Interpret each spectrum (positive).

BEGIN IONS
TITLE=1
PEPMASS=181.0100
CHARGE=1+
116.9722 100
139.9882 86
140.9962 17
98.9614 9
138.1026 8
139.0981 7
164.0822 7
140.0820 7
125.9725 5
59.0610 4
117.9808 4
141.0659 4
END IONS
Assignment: No annotation. It comes off at 6.5 min.

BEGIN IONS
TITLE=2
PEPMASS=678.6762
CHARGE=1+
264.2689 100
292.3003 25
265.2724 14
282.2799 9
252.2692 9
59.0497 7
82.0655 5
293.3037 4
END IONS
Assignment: ceramide; Cer 18:1;O2/26:0; C44H87NO3; [M+H]+. It comes off at 7.2 min.
Peak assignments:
59.0497: C3H7O+
82.0655: C5H8N+
252.2692: C17H34N+
264.2689: C18H34N+
282.2799: C18H36NO+
292.3003: C20H38N+

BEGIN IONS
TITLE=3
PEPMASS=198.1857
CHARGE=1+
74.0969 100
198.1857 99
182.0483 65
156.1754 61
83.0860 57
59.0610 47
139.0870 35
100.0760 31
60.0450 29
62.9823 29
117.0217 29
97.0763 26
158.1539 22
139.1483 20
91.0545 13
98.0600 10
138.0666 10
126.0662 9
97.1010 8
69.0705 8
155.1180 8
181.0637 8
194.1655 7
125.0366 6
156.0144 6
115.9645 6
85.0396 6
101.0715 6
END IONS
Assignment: Likely formula C12H23NO ([M+H]+, ion C12H24NO+). It comes off at 7.5 min.
Peak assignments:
60.0450: C2H6NO+
69.0705: C5H9+
74.0969: C4H12N+
83.0860: C6H11+
91.0545: C7H7+
97.1010: C7H13+
98.0600: C5H8NO+
100.0760: C5H10NO+
139.1483: C10H19+
156.1754: C10H22N+
158.1539: C9H20NO+
198.1857: precursor
Chance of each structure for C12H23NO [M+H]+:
N-dec-9-enylacetamide, C=CCCCCCCCCNC(C)=O: 0.16
other: 0.84

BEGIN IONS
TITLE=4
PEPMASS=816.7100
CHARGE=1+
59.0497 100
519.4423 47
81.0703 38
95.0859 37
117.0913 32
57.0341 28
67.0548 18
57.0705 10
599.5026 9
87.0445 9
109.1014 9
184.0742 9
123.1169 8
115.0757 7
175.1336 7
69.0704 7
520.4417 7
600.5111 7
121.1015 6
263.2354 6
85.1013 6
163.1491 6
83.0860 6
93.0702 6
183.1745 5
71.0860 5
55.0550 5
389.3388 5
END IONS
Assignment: [M+NH4]+ of TG 48:4, C51H90O6 (rule-based lipid annotation). It comes off at 6.3 min.
Peak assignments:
55.0550: C4H7+
57.0341: C3H5O+
57.0705: C4H9+
59.0497: C3H7O+
67.0548: C5H7+
69.0704: C5H9+
71.0860: C5H11+
81.0703: C6H9+
83.0860: C6H11+
85.1013: C6H13+
87.0445: C4H7O2+
93.0702: C7H9+
95.0859: C7H11+
109.1014: C8H13+
115.0757: C6H11O2+
117.0913: C6H13O2+
121.1015: C9H13+
123.1169: C9H15+
163.1491: C12H19+
175.1336: C9H19O3+
183.1745: C12H23O+
519.4423: C33H59O4+
599.5026: C39H67O4+

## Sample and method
Mass spectrometer: Q Exactive
Study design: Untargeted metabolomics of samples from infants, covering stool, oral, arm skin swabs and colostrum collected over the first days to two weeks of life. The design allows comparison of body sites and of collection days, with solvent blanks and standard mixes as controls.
Run type: blank
Method: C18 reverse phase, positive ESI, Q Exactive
